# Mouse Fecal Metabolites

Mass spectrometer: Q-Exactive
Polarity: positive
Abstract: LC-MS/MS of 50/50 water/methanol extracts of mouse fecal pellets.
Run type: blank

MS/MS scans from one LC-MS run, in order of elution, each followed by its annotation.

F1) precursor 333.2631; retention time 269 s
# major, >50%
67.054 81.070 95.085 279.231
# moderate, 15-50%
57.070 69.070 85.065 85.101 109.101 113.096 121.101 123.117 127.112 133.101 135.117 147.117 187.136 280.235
Level 3: related to FA 18:1;O2, with +H2O (+18.0106 Da). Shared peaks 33, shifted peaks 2. Ion formula C18H37O5+. Most simply water added: a hydrated form, or a less dehydrated ion of the same compound, position undetermined. Treat the relationship as a lead only.
Peak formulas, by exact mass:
- 57.070: C4H9+
- 67.054: C5H7+
- 69.070: C5H9+
- 81.070: C6H9+
- 85.065: C5H9O+
- 85.101: C6H13+
- 95.085: C7H11+
- 109.101: C8H13+
- 113.096: C7H13O+
- 121.101: C9H13+
- 123.117: C9H15+
- 127.112: C8H15O+
- 133.101: C10H13+
- 135.117: C10H15+ (loss of C8H22O5)
- 147.117: C11H15+ (loss of C7H22O5)
- 279.231: C18H31O2+ (loss of 3 H2O)

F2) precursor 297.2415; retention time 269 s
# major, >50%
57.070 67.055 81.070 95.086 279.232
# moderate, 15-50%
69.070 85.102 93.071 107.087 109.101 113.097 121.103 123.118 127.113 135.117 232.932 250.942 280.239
The ion is C18H33O3+.
Peak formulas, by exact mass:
- 57.070: C4H9+
- 67.055: C5H7+
- 69.070: C5H9+
- 81.070: C6H9+
- 85.102: C6H13+
- 93.071: C7H9+
- 95.086: C7H11+
- 107.087: C8H11+ (loss of C10H22O3)
- 109.101: C8H13+ (loss of C10H20O3)
- 113.097: C7H13O+ (loss of C11H20O2)
- 121.103: C9H13+ (loss of C9H20O3)
- 123.118: C9H15+ (loss of C9H18O3)
- 127.113: C8H15O+ (loss of C10H18O2)
- 135.117: C10H15+ (loss of C8H18O3)
- 279.232: C18H31O2+ (loss of H2O)

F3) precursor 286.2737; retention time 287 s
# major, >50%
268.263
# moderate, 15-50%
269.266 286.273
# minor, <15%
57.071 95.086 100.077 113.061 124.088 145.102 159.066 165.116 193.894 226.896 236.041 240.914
The ion is C17H36NO2+.
Peak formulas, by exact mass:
- 57.071: C4H9+
- 100.077: C5H10NO+ (loss of C12H26O)
- 268.263: C17H34NO+ (loss of H2O)
- 286.273: C17H36NO2+ precursor

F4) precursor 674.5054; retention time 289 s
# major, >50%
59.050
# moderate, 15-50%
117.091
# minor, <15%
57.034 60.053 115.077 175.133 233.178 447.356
C33H68O12, seen as [M+NH4]+; assigned to PPG (11), CC(O)COC(C)COC(C)COC(C)COC(C)COC(C)COC(C)COC(C)COC(C)COC(C)COC(C)CO.
Candidates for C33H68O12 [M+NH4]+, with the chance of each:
- PPG (11), CC(O)COC(C)COC(C)COC(C)COC(C)COC(C)COC(C)COC(C)COC(C)COC(C)COC(C)CO: 0.94
- none of these: 0.06
Peak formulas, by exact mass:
- 57.034: C3H5O+
- 59.050: C3H7O+
- 115.077: C6H11O2+
- 117.091: C6H13O2+
- 175.133: C9H19O3+

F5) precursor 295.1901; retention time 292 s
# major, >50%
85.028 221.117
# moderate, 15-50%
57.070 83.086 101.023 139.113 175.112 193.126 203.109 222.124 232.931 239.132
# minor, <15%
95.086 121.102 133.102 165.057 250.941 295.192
Likely formula C17H26O4 ([M+H]+, ion C17H27O4+).
Peak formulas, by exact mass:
- 57.070: C4H9+
- 83.086: C6H11+
- 85.028: C4H5O2+
- 95.086: C7H11+
- 101.023: C4H5O3+ (loss of C13H22O)
- 121.102: C9H13+ (loss of C8H14O4)
- 133.102: C10H13+ (loss of C7H14O4)
- 139.113: C9H15O+ (loss of C8H12O3)
- 175.112: C12H15O+ (loss of C5H12O3)
- 221.117: C13H17O3+ (loss of C4H10O)
- 295.192: C17H27O4+ precursor

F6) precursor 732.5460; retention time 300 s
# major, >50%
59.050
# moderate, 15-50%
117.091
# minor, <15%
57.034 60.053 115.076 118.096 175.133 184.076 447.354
C36H74O13, seen as [M+NH4]+; assigned to PPG (12), CC(O)COC(C)COC(C)COC(C)COC(C)COC(C)COC(C)COC(C)COC(C)COC(C)COC(C)COC(C)CO. Likely class: Organooxygen compounds.
Candidates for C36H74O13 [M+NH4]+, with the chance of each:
- PPG (12), CC(O)COC(C)COC(C)COC(C)COC(C)COC(C)COC(C)COC(C)COC(C)COC(C)COC(C)COC(C)CO: 0.95
- none of these: 0.05
Peak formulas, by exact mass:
- 57.034: C3H5O+
- 59.050: C3H7O+
- 115.076: C6H11O2+
- 117.091: C6H13O2+
- 175.133: C9H19O3+

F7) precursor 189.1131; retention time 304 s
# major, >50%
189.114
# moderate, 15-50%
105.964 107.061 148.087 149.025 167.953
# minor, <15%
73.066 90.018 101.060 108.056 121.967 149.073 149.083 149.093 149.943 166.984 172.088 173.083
The ion is C10H13N4+.
Peak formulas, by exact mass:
- 107.061: C6H7N2+ (loss of C4H6N2)
- 108.056: C5H6N3+ (loss of C5H7N)
- 148.087: C8H10N3+ (loss of C2H3N)
- 149.083: C7H9N4+ (loss of C3H4)
- 172.088: C10H10N3+ (loss of NH3)
- 173.083: C9H9N4+ (loss of CH4)
- 189.114: C10H13N4+ precursor

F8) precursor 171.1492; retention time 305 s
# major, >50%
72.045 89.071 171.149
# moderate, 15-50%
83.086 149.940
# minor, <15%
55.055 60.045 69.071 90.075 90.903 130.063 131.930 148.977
Likely formula C9H18N2O ([M+H]+, ion C9H19N2O+).
Peak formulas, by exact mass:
- 55.055: C4H7+ (loss of C5H12N2O)
- 72.045: C3H6NO+ (loss of C6H13N)
- 83.086: C6H11+ (loss of C3H8N2O)
- 89.071: C3H9N2O+ (loss of C6H10)
- 171.149: C9H19N2O+ precursor
